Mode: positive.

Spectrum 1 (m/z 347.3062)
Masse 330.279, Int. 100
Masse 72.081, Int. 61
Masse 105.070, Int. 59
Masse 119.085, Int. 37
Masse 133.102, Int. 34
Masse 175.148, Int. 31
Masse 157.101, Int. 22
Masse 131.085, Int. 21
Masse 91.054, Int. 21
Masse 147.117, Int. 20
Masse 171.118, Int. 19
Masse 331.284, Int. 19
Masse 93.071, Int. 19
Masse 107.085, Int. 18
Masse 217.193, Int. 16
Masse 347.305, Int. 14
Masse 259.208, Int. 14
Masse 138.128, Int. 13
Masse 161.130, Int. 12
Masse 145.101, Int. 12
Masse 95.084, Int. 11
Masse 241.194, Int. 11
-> The ion is C22H39N2O+. Elutes at 5.3 min.

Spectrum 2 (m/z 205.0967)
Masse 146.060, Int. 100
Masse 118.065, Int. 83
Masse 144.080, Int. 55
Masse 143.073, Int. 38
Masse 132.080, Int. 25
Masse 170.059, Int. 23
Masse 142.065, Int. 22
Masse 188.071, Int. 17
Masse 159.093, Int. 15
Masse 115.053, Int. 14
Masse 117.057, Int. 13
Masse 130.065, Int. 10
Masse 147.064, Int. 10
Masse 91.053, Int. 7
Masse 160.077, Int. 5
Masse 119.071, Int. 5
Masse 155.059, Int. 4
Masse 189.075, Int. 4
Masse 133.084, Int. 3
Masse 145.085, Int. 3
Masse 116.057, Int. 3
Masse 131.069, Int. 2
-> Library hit: Tryptophan; C11H12N2O2; [M+H]+; NC(Cc1c[nH]c2ccccc12)C(=O)O. Belongs to Organoheterocyclic compounds > Indoles and derivatives. Elutes at 1.3 min.

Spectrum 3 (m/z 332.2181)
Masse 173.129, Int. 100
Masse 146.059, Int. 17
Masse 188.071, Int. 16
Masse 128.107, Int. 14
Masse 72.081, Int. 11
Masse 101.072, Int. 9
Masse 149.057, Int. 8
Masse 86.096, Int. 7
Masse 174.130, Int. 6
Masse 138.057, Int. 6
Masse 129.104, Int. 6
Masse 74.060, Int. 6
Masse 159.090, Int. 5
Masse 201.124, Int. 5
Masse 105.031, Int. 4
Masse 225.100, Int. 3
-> Ion C15H30N3O5+, likely [M+H]+ of C15H29N3O5; structure open. Elutes at 2.8 min.
Possible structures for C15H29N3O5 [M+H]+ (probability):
- Thr-Val-Leu, CC(C)CC(NC(=O)C(NC(=O)C(N)C(C)O)C(C)C)C(=O)O: 0.13
- Thr-Val-Ile, CCC(C)C(NC(=O)C(NC(=O)C(N)C(C)O)C(C)C)C(=O)O: 0.07
- not listed: 0.80

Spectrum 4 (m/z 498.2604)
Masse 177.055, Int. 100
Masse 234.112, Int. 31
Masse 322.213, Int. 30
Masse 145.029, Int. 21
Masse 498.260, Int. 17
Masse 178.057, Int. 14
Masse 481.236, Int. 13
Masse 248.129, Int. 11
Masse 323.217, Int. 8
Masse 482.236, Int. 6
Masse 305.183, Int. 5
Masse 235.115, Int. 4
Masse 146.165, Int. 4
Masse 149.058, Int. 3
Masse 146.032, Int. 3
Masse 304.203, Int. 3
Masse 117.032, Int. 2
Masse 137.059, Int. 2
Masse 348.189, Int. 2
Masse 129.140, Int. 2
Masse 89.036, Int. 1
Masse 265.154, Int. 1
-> The ion is C27H36N3O6+. Likely class: Phenols. Elutes at 3.6 min.

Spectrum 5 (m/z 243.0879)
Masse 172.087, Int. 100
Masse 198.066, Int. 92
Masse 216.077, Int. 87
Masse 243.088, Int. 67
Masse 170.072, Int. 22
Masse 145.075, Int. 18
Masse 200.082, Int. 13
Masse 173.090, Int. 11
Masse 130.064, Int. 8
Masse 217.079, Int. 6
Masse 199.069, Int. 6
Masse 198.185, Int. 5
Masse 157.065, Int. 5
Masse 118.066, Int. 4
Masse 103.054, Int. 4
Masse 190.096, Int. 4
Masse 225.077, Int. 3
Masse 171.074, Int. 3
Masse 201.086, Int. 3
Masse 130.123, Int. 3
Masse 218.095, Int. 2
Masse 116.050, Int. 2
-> Level 2: lumichrome | C12H10N4O2 | [M+H]+ | c1(=O)[nH]c(=O)[nH]c2nc3cc(C)c(C)cc3nc12. Belongs to Organoheterocyclic compounds > Pteridines and derivatives. Elutes at 3.6 min.

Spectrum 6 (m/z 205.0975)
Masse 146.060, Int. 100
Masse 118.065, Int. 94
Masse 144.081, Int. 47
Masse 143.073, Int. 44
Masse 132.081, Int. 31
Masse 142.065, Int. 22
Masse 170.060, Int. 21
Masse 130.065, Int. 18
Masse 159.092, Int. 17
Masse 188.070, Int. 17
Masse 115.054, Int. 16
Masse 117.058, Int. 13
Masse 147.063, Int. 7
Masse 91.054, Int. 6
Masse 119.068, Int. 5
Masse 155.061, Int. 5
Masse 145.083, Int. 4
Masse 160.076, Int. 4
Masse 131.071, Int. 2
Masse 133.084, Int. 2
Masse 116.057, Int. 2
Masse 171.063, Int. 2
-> Neutral formula C11H12N2O2 ([M+H]+); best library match Tryptophan, SMILES NC(Cc1c[nH]c2ccccc12)C(=O)O. Belongs to Organoheterocyclic compounds / Indoles and derivatives. Elutes at 1.4 min.

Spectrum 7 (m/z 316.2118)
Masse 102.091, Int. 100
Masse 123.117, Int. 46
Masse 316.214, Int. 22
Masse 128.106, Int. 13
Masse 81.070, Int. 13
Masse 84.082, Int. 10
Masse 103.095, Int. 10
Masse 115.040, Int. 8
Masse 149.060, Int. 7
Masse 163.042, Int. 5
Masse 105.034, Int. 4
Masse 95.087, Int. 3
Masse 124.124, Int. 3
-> Ion C16H30NO5+, likely [M+H]+ of C16H29NO5; structure open. Likely class: Fatty Acyls. Elutes at 2.8 min.
Possible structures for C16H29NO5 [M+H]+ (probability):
- COC(=O)CCC(=O)OCCN1C(C)(C)CC(O)CC1(C)C: 0.11
- CC1(C)CC(OC(=O)CCCC(=O)O)CC(C)(C)N1CCO (in silico): 0.03
- COC(=O)CCC(=O)OC1CC(C)(C)N(CCO)C(C)(C)C1 (in silico): 0.03
- not listed: 0.83

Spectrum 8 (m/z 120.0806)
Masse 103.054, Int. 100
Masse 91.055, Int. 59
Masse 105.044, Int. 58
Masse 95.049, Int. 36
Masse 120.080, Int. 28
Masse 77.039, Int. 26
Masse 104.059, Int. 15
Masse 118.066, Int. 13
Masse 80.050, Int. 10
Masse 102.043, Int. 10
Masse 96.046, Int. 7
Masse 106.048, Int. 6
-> The ion is C8H10N+. Elutes at 0.5 min.

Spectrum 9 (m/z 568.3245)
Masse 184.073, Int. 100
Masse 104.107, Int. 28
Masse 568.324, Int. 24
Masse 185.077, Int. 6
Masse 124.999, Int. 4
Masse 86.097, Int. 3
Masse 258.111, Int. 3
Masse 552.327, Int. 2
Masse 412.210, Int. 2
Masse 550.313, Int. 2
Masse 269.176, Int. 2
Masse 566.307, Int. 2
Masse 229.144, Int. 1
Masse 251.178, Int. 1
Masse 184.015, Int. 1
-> Ion formula probably C26H51NO10P+. This ion alone may not settle the call. Elutes at 4.3 min.

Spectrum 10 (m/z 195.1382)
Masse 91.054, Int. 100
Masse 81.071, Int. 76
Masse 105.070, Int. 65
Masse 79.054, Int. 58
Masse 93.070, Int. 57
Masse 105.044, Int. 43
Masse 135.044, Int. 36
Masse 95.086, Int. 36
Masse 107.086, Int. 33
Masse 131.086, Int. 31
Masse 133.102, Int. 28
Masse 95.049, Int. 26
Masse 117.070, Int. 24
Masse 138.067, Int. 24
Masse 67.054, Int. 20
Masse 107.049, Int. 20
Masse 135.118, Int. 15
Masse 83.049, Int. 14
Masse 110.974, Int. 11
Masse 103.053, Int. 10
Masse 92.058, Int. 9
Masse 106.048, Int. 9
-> The ion is C12H19O2+. Elutes at 4.8 min.

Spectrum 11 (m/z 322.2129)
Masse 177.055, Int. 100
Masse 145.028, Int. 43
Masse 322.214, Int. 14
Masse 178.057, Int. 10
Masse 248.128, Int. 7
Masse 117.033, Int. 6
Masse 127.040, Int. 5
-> Ion C17H28N3O3+, likely [M+H]+ of C17H27N3O3; structure open. Likely class: Phenols. Elutes at 1.6 min.
Possible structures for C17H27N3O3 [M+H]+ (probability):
- COc1cc(C=CC(=O)NCCCCNCCCN)ccc1O: 0.30
- COc1cc(C=CC(=O)NCCCNCCCCN)ccc1O (in silico): 0.07
- not listed: 0.63

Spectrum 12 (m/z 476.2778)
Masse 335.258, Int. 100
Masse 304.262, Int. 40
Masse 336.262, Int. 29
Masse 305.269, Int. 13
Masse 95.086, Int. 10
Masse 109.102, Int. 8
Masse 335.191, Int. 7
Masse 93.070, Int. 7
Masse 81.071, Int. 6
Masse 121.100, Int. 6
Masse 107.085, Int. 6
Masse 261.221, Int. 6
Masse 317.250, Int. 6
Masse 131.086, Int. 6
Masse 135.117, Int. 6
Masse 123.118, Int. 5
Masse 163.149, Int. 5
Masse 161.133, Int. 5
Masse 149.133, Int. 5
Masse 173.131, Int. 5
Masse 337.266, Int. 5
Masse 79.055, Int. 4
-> lysophosphatidylethanolamine; LPE 18:3; C23H42NO7P; [M+H]+. Elutes at 5.3 min.

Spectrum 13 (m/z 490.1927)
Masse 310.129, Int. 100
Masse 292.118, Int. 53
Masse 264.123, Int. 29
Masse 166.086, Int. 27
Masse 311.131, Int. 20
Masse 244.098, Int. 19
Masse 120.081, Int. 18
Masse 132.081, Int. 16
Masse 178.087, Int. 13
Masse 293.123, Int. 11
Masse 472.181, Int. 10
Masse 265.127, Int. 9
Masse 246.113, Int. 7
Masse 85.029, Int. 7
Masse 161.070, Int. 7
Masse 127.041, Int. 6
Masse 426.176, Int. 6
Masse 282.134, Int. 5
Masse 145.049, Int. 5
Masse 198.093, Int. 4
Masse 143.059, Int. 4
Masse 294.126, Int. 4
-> Ion C21H32NO12+, likely [M+H]+ of C21H31NO12; structure open. Likely class: Carboxylic acids and derivatives. Elutes at 0.6 min.
Possible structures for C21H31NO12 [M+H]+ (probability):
- O=C(O)C(Cc1ccccc1)NCC1(O)OCC(O)C(OC2OC(CO)C(O)C(O)C2O)C1O: 0.24
- O=C(O)C(Cc1ccccc1)NCC1(O)OC(CO)C(OC2OC(CO)C(O)C(O)C2O)C1O (in silico): 0.06
- not listed: 0.70

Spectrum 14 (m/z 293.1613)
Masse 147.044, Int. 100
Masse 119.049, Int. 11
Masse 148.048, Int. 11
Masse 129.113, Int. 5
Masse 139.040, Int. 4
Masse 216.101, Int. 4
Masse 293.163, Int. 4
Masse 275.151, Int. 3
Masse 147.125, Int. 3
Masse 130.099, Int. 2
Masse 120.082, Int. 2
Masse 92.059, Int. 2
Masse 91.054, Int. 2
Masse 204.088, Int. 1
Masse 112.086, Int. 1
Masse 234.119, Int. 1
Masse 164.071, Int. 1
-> Ion C14H21N4O3+, likely [M+H]+ of C14H20N4O3; structure open. Likely class: Cinnamic acids and derivatives. Elutes at 2.2 min.
Possible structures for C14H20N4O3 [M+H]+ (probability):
- N=C(N)NCC(O)CCNC(=O)C=Cc1ccc(O)cc1: 0.19
- NC(N)=NCCC(O)CNC(=O)C=Cc1ccc(O)cc1: 0.04
- not listed: 0.77

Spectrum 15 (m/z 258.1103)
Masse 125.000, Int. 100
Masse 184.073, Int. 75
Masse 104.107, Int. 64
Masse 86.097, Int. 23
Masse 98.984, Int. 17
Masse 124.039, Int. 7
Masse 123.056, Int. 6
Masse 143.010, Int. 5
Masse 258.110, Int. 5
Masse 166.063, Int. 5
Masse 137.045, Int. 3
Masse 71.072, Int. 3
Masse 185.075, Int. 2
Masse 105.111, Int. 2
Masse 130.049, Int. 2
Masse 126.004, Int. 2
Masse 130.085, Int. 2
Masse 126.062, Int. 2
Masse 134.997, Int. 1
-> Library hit: Glycero-3-phosphocholine; C8H20NO6P; [M+H]+; C[N+](C)(C)CCOP(=O)([O-])OCC(O)CO. Ambiguous: LPE O-3:0 (CCCOCC(O)COP(=O)(O)OCCN) fits too. Compound class: Lipids and lipid-like molecules > Glycerophospholipids. Elutes at 0.3 min.

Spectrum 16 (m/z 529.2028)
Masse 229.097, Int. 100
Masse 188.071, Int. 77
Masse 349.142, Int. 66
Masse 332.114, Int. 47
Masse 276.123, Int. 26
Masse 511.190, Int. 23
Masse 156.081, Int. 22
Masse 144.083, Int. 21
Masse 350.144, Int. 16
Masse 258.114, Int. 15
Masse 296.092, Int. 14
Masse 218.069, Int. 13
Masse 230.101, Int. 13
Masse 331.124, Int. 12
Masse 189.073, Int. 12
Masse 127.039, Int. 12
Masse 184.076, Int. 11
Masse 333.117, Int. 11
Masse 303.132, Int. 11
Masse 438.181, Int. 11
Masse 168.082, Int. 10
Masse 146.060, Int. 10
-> Ion C23H33N2O12+, likely [M+H]+ of C23H32N2O12; structure open. Elutes at 1.4 min.

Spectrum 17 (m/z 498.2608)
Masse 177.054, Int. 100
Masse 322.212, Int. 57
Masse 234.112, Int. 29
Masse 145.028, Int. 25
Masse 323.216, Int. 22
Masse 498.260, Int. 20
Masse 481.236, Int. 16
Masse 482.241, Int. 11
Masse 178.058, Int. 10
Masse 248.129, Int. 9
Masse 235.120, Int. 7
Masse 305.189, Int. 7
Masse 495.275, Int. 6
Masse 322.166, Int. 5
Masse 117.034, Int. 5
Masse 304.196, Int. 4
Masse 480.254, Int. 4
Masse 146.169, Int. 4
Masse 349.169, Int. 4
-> The ion is C27H36N3O6+. Likely class: Phenols. Elutes at 3.5 min.

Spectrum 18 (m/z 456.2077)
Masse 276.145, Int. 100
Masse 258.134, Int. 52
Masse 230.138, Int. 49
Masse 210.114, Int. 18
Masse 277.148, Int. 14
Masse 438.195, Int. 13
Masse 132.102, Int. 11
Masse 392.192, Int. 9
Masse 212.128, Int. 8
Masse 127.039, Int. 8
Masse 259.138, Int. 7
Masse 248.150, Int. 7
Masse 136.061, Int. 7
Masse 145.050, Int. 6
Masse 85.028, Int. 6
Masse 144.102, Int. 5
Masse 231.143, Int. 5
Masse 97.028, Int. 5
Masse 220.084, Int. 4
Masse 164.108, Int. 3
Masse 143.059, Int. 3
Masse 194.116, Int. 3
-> Ion C18H34NO12+, likely [M+H]+ of C18H33NO12; structure open. Elutes at 0.4 min.
Possible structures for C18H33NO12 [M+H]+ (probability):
- CC(C)CC(NCC1(O)OCC(O)C(OC2OC(CO)C(O)C(O)C2O)C1O)C(=O)O: 0.23
- CC(C)CC(NCC1(O)OC(CO)C(OC2OC(CO)C(O)C(O)C2O)C1O)C(=O)O: 0.13
- not listed: 0.64

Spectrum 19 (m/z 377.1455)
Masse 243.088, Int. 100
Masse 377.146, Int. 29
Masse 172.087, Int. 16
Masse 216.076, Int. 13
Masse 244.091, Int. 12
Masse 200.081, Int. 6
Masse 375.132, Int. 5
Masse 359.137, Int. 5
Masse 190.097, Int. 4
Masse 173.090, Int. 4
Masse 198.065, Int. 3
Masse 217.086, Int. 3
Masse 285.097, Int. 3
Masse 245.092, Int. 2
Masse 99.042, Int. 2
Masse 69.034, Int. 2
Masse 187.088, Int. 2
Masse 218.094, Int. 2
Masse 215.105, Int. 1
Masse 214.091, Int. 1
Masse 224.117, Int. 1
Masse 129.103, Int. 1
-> Level 3: C17H20N4O6 | [M+H]+ | Riboflavin or isomer | Cc1cc2nc3c(=O)[nH]c(=O)nc-3n(CC(O)C(O)C(O)CO)c2cc1C. Class: Pteridines and derivatives. Elutes at 3.0 min.

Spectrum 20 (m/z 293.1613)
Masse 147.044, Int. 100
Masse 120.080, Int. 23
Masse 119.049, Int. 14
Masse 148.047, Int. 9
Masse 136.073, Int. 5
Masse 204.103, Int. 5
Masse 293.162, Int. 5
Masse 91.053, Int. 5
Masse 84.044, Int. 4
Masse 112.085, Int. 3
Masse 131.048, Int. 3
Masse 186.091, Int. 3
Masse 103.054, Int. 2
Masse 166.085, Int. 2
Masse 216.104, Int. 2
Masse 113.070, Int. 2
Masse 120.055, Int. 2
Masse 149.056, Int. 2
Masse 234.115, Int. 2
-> Ion C14H21N4O3+, likely [M+H]+ of C14H20N4O3; structure open. Likely class: Cinnamic acids and derivatives. Elutes at 2.1 min.
Possible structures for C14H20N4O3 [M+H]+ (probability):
- N=C(N)NCC(O)CCNC(=O)C=Cc1ccc(O)cc1: 0.18
- NC(N)=NCCC(O)CNC(=O)C=Cc1ccc(O)cc1: 0.04
- not listed: 0.78

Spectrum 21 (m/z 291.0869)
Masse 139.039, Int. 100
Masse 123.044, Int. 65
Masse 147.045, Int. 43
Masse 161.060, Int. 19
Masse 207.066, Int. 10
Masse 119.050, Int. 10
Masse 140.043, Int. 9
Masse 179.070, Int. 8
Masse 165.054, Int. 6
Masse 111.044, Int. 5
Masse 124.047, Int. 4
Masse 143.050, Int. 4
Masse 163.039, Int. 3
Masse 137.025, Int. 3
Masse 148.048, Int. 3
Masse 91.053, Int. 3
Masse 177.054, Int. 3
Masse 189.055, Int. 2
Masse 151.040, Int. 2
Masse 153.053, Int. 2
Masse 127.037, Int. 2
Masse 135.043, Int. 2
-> Neutral formula C15H14O6 ([M+H]+); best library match epicatechin, SMILES O1c2cc(O)cc(O)c2CC(O)C1c1ccc(O)c(O)c1. Ambiguous: 3`,4,4`,5,7-Pentahydroxyflavan (Oc1cc(O)c2c(c1)OC(c1ccc(O)c(O)c1)CC2O) fits too. (Phenylpropanoids and polyketides > Flavonoids). Elutes at 2.2 min.

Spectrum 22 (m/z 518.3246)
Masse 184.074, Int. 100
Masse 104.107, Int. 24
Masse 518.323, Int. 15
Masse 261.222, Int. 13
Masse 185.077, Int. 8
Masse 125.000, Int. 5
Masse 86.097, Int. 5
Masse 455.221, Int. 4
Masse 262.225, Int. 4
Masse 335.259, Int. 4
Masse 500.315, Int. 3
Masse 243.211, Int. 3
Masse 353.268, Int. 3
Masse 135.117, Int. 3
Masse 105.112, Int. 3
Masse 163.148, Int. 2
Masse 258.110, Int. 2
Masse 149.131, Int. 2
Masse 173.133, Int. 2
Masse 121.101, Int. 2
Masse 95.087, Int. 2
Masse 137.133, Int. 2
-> Lipid: LPC 18:3 (C26H48NO7P, [M+H]+). Elutes at 5.4 min.

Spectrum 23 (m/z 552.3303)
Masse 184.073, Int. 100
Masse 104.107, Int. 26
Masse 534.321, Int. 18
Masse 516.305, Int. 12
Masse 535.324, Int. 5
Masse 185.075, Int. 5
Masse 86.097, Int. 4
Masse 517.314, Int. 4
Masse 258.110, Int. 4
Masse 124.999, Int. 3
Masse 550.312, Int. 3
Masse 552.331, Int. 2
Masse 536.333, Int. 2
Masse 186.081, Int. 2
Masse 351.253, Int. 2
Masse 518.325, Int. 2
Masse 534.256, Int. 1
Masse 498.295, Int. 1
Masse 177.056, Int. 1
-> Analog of LPC 18:2; mass difference +31.9898, +O2. (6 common, 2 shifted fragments) So [M+H]+ of C26H50NO9P. Probably two more oxygens; the site is not known. The formula is firmer than the structure. Elutes at 4.5 min.

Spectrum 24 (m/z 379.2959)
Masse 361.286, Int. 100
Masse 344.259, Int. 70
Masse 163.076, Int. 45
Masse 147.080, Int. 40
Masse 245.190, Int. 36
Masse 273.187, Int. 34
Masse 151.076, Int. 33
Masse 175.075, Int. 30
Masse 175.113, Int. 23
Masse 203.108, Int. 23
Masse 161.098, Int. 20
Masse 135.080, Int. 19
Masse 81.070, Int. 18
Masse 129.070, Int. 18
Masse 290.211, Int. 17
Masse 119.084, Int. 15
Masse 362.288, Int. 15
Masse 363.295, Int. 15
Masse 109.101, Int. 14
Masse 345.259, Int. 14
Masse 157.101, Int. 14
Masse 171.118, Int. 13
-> Ion formula probably C22H39N2O3+. Elutes at 4.9 min.

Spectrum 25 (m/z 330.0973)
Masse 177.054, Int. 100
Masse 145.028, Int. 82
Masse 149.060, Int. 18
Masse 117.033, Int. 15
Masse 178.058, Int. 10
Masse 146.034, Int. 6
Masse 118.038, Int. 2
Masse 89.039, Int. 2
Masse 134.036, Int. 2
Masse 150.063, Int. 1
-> The ion is C17H16NO6+. Likely class: Cinnamic acids and derivatives. Elutes at 4.1 min.

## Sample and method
Source given for the study: food metagenome
Mass spectrometer: maXis
Preparation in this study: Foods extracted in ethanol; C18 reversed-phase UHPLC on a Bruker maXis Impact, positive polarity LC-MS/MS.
Dose: 1x dilution
Extract: ethanol
Material: food
Method: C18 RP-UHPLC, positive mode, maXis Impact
Dataset: FOOD Project - Plate 1
Repository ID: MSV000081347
